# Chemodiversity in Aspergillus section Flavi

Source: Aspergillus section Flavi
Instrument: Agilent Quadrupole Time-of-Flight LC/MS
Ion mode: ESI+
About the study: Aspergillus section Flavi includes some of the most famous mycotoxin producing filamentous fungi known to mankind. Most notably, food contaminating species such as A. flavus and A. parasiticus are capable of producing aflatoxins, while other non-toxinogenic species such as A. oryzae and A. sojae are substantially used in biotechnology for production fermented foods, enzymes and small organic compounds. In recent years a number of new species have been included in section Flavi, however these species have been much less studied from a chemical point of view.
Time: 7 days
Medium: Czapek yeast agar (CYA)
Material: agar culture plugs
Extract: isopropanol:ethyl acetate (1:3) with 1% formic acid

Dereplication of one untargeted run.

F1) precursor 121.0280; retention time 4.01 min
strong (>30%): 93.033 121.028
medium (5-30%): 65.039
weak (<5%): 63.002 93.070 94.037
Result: The ion is C7H5O2+. (p = 0.98).
Peak assignments: 65.039 C5H5+ (loss of C2O2); 93.033 C6H5O+ (loss of CO); 121.028 precursor

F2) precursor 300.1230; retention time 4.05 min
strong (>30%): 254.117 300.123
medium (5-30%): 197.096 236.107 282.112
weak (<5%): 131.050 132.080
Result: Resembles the [M+H]+ spectrum of a known compound (O=C(O)C(Cc1ccc(O)cc1)NC(C(=O)O)c1ccccc1, m/z 316.1179); the precursor differs by -O. Formula C17H17NO4, [M+H]+. Likely change: one oxygen fewer (a deoxy form). Treat the relationship as a lead only.
Peak assignments: 132.080 C9H10N+; 197.096 C14H13O+; 236.107 C16H14NO+ (loss of CH2O2 + H2O); 254.117 C16H16NO2+ (loss of CH2O2); 282.112 C17H16NO3+ (loss of H2O); 300.123 precursor

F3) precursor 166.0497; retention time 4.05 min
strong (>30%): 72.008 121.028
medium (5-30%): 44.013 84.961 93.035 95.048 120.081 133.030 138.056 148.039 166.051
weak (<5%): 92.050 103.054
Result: Ion C8H8NO3+, likely [M+H]+ of C8H7NO3; structure open. (p = 0.97).
Peak assignments: 44.013 CH2NO+; 72.008 C2H2NO2+ (loss of C6H6O); 95.048 C6H7O+ (loss of C2HNO2); 121.028 C7H5O2+ (loss of CH3NO); 138.056 C7H8NO2+ (loss of CO); 148.039 C8H6NO2+ (loss of H2O); 166.051 precursor

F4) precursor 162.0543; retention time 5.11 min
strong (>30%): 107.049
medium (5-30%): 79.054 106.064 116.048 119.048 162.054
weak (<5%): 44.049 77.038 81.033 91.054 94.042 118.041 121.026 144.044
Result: Ion C9H8NO2+, likely [M+H]+ of C9H7NO2; structure open. (p = 0.77).
Chance of each structure for C9H7NO2 [M+H]+: 4-[(E)-2-isocyanatoethenyl]phenol, O=C=NC=Cc1ccc(O)cc1, p=0.13; 4-(1,3-oxazol-5-yl)phenol, Oc1ccc(-c2cnco2)cc1, p=0.09; 4-(1,3-oxazol-4-yl)phenol, Oc1ccc(-c2cocn2)cc1, p=0.07; other, p=0.71
Peak assignments: 77.038 C6H5+ (loss of C3H3NO2); 79.054 C6H7+ (loss of C3HNO2); 91.054 C7H7+ (loss of C2HNO2); 106.064 C7H8N+ (loss of C2O2); 107.049 C7H7O+ (loss of C2HNO); 116.048 C8H6N+ (loss of CH2O2); 119.048 C8H7O+ (loss of HNCO); 144.044 C9H6NO+ (loss of H2O); 162.054 precursor

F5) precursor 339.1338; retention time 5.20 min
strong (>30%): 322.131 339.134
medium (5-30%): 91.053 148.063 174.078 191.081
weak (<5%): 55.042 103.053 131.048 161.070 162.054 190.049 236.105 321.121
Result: Ion C19H19N2O4+, likely [M+H]+ of C19H18N2O4; structure open. (p = 0.99).
Peak assignments: 91.053 C7H7+; 131.048 C9H7O+; 148.063 C8H8N2O+•; 161.070 C9H9N2O+; 190.049 C10H8NO3+; 191.081 C10H11N2O2+; 321.121 C19H17N2O3+ (loss of H2O); 322.131 C19H18N2O3+•; 339.134 precursor

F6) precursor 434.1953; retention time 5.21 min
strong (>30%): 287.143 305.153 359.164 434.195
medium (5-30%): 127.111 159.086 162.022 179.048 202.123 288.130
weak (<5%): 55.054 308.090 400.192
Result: Ion C18H32N3O7S+, likely [M+H]+ of C18H31N3O7S; structure open. (p = 0.93).
Chance of each structure for C18H31N3O7S [M+H]+: CCCCCC(=O)CCSCC(NC(=O)CCC(N)C(=O)O)C(=O)NCC(=O)O (in silico), p=0.19; other, p=0.81
Peak assignments: 127.111 C8H15O+; 162.022 C5H8NO3S+; 202.123 C13H16NO+; 287.143 C13H23N2O3S+; 305.153 C13H25N2O4S+; 308.090 C10H18N3O6S+; 359.164 C16H27N2O5S+ (loss of C2H5NO2); 434.195 precursor

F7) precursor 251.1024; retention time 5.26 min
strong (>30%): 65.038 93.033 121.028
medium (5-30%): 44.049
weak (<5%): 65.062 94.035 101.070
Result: Ion formula probably C12H15N2O4+. (p = 0.81).
Peak assignments: 44.049 C2H6N+; 65.038 C5H5+; 93.033 C6H5O+; 101.070 C4H9N2O+; 121.028 C7H5O2+

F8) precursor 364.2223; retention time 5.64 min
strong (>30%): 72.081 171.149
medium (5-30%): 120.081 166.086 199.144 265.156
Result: Ion C19H30N3O4+, likely [M+H]+ of C19H29N3O4; structure open. (p = 1.00).
Chance of each structure for C19H29N3O4 [M+H]+: Val-Val-Phe, CC(C)C(N)C(=O)NC(C(=O)NC(Cc1ccccc1)C(=O)O)C(C)C, p=0.59; other, p=0.41
Peak assignments: 72.081 C4H10N+; 120.081 C8H10N+; 166.086 C9H12NO2+; 171.149 C9H19N2O+; 199.144 C10H19N2O2+

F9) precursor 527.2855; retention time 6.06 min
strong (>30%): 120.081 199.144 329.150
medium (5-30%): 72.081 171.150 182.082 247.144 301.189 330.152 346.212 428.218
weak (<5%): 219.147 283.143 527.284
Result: Ion C28H39N4O6+, likely [M+H]+ of C28H38N4O6; structure open. Class: Polypeptides. (p = 0.99).
Chance of each structure for C28H38N4O6 [M+H]+: CC(C)C(N)C(=O)NC(C(=O)NC(Cc1ccccc1)C(=O)NC(Cc1ccc(O)cc1)C(=O)O)C(C)C (in silico), p=0.18; other, p=0.82
Peak assignments: 72.081 C4H10N+; 120.081 C8H10N+; 171.150 C9H19N2O+; 199.144 C10H19N2O2+; 247.144 C14H19N2O2+; 301.189 C18H25N2O2+; 329.150 C18H21N2O4+; 346.212 C19H28N3O3+; 428.218 C23H30N3O5+ (loss of C5H9NO); 527.284 precursor

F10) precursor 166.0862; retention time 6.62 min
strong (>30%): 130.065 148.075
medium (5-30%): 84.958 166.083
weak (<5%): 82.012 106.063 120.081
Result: Ion C9H12NO2+, likely [M+H]+ of C9H11NO2; structure open. (p = 0.97).
Chance of each structure for C9H11NO2 [M+H]+: 2-(Ethylamino)benzoic acid, CCNc1ccccc1C(=O)O, p=0.37; 2-(Dimethylamino)benzoic acid, CN(C)c1ccccc1C(=O)O, p=0.06; other, p=0.57
Peak assignments: 120.081 C8H10N+ (loss of CH2O2); 130.065 C9H8N+ (loss of 2 H2O); 148.075 C9H10NO+ (loss of H2O)

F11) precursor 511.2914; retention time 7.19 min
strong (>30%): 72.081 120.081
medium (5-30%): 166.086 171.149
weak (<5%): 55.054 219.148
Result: The ion is C28H39N4O5+. Class: Polypeptides. (p = 1.00).
Peak assignments: 72.081 C4H10N+; 120.081 C8H10N+; 166.086 C9H12NO2+; 171.149 C9H19N2O+

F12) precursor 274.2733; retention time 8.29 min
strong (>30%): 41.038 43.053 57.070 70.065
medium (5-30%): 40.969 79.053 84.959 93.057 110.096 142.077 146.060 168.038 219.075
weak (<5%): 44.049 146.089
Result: The ion is C16H36NO2+. Class: Fatty Acyls. (p = 0.99).
Peak assignments: 41.038 C3H5+; 43.053 C3H7+; 57.070 C4H9+; 79.053 C6H7+
